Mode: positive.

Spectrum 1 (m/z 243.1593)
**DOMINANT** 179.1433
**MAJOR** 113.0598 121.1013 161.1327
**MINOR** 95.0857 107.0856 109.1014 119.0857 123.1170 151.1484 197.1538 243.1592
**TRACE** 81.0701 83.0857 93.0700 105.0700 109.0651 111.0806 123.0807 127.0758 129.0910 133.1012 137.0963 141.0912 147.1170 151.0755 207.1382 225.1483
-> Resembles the [M+H]+ spectrum of FA 12:2;O2 (m/z 229.1434); the precursor differs by +CH2. So [M+H]+ of C13H22O4. The scaffold is a hypothesis. Observed at 433 s.
Assigned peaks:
- 243.1592 = C13H23O4+ precursor
- 207.1382 = C13H19O2+
- 197.1538 = C12H21O2+
- 179.1433 = C12H19O+
- 161.1327 = C12H17+
- 151.1484 = C11H19+
- 147.1170 = C11H15+
- 141.0912 = C8H13O2+
- 137.0963 = C9H13O+
- 127.0758 = C7H11O2+
- 123.1170 = C9H15+
- 119.0857 = C9H11+
- 113.0598 = C6H9O2+
- 111.0806 = C7H11O+
- 109.1014 = C8H13+
- 109.0651 = C7H9O+
- 107.0856 = C8H11+
- 105.0700 = C8H9+
- 95.0857 = C7H11+
- 93.0700 = C7H9+
- 83.0857 = C6H11+
- 81.0701 = C6H9+

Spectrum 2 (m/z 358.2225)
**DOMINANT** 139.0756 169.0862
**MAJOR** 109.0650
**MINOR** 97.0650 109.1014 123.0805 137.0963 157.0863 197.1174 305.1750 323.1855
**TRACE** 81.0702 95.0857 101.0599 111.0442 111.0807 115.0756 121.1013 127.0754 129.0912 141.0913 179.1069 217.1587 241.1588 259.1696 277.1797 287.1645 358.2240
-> The ion is C18H32NO6+. Confidence 1.00. Observed at 434 s.
Assigned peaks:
- 358.2240 = C18H32NO6+ precursor
- 323.1855 = C18H27O5+
- 305.1750 = C18H25O4+
- 287.1645 = C18H23O3+
- 277.1797 = C17H25O3+
- 259.1696 = C17H23O2+
- 241.1588 = C17H21O+
- 217.1587 = C15H21O+
- 197.1174 = C11H17O3+
- 179.1069 = C11H15O2+
- 169.0862 = C9H13O3+
- 157.0863 = C8H13O3+
- 141.0913 = C8H13O2+
- 139.0756 = C8H11O2+
- 137.0963 = C9H13O+
- 129.0912 = C7H13O2+
- 127.0754 = C7H11O2+
- 115.0756 = C6H11O2+
- 111.0807 = C7H11O+
- 111.0442 = C6H7O2+
- 109.1014 = C8H13+
- 109.0650 = C7H9O+
- 101.0599 = C5H9O2+
- 97.0650 = C6H9O+
- 95.0857 = C7H11+
- 81.0702 = C6H9+

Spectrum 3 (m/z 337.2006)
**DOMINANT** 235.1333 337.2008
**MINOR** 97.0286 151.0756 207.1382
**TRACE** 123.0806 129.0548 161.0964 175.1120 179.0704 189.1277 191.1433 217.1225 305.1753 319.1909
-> Likely formula C19H28O5 ([M+H]+, ion C19H29O5+). Confidence 0.83. Observed at 435 s.
Assigned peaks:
- 337.2008 = C19H29O5+ precursor
- 305.1753 = C18H25O4+
- 235.1333 = C14H19O3+
- 217.1225 = C14H17O2+
- 207.1382 = C13H19O2+
- 191.1433 = C13H19O+
- 189.1277 = C13H17O+
- 175.1120 = C12H15O+
- 151.0756 = C9H11O2+
- 129.0548 = C6H9O3+
- 97.0286 = C5H5O2+

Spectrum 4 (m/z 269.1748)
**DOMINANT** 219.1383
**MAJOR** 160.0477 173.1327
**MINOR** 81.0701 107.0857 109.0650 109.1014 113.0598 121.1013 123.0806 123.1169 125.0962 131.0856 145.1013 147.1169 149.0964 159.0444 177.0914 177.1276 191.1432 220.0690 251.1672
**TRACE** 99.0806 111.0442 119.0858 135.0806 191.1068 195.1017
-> The ion is C15H25O4+. Confidence 1.00. Observed at 435 s.
Assigned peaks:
- 219.1383 = C14H19O2+
- 195.1017 = C11H15O3+
- 191.1432 = C13H19O+
- 191.1068 = C12H15O2+
- 177.1276 = C12H17O+
- 173.1327 = C13H17+
- 149.0964 = C10H13O+
- 147.1169 = C11H15+
- 145.1013 = C11H13+
- 135.0806 = C9H11O+
- 131.0856 = C10H11+
- 125.0962 = C8H13O+
- 123.1169 = C9H15+
- 119.0858 = C9H11+
- 113.0598 = C6H9O2+
- 111.0442 = C6H7O2+
- 109.1014 = C8H13+
- 109.0650 = C7H9O+
- 107.0857 = C8H11+
- 99.0806 = C6H11O+
- 81.0701 = C6H9+

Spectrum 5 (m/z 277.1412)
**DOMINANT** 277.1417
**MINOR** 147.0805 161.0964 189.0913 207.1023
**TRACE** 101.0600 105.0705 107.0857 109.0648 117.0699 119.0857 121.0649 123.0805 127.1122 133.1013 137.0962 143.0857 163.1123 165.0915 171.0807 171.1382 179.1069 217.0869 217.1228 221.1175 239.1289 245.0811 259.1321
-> Likely formula C14H22O4 ([M+Na]+, ion C14H22NaO4+). This ion alone may not settle the call. Confidence 0.90. Observed at 435 s.
Assigned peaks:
- 277.1417 = C14H22NaO4+ precursor
- 239.1289 = C13H19O4+
- 221.1175 = C13H17O3+
- 217.1228 = C14H17O2+
- 207.1023 = C12H15O3+
- 189.0913 = C12H13O2+
- 179.1069 = C11H15O2+
- 171.1382 = C10H19O2+
- 171.0807 = C12H11O+
- 165.0915 = C10H13O2+
- 163.1123 = C11H15O+
- 161.0964 = C11H13O+
- 147.0805 = C10H11O+
- 143.0857 = C11H11+
- 137.0962 = C9H13O+
- 127.1122 = C8H15O+
- 121.0649 = C8H9O+
- 119.0857 = C9H11+
- 117.0699 = C9H9+
- 109.0648 = C7H9O+
- 107.0857 = C8H11+
- 105.0705 = C8H9+
- 101.0600 = C5H9O2+

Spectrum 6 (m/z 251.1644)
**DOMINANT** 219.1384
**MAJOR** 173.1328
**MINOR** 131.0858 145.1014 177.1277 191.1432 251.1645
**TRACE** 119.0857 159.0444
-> The ion is C15H23O3+. Confidence 1.00. Possibly an in-source product of scan 4. Observed at 437 s.
Assigned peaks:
- 251.1645 = C15H23O3+ precursor
- 219.1384 = C14H19O2+
- 191.1432 = C13H19O+
- 177.1277 = C12H17O+
- 173.1328 = C13H17+
- 145.1014 = C11H13+
- 131.0858 = C10H11+

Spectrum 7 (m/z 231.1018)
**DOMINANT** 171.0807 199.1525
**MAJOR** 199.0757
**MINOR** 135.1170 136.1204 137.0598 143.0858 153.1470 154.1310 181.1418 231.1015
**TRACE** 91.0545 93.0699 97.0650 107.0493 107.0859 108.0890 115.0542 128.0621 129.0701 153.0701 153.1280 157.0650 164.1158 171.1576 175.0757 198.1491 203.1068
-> The ion is C14H15O3+. Confidence 0.93. Observed at 437 s.
Assigned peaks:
- 231.1015 = C14H15O3+ precursor
- 203.1068 = C13H15O2+
- 199.0757 = C13H11O2+
- 175.0757 = C11H11O2+
- 171.0807 = C12H11O+
- 153.0701 = C12H9+
- 143.0858 = C11H11+
- 137.0598 = C8H9O2+
- 129.0701 = C10H9+
- 107.0859 = C8H11+
- 107.0493 = C7H7O+
- 97.0650 = C6H9O+
- 93.0699 = C7H9+
- 91.0545 = C7H7+

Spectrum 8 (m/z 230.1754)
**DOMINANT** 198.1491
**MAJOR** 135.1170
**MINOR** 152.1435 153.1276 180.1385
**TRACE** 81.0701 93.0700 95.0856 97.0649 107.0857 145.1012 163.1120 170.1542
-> Likely formula C12H23NO3 ([M+H]+, ion C12H24NO3+). Confidence 1.00. Observed at 438 s.
Assigned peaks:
- 198.1491 = C11H20NO2+
- 180.1385 = C11H18NO+
- 170.1542 = C10H20NO+
- 163.1120 = C11H15O+
- 153.1276 = C10H17O+
- 152.1435 = C10H18N+
- 135.1170 = C10H15+
- 107.0857 = C8H11+
- 97.0649 = C6H9O+
- 93.0700 = C7H9+
- 81.0701 = C6H9+

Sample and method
Organism or sample type: Pseudo-nitzschia cuspidata
Mass spectrometer: Q Exactive
Sample: treatment: jasmonic acid; method: Q Exactive
Study: 220420 PcuspJA EnvMetabOrbi
Accession: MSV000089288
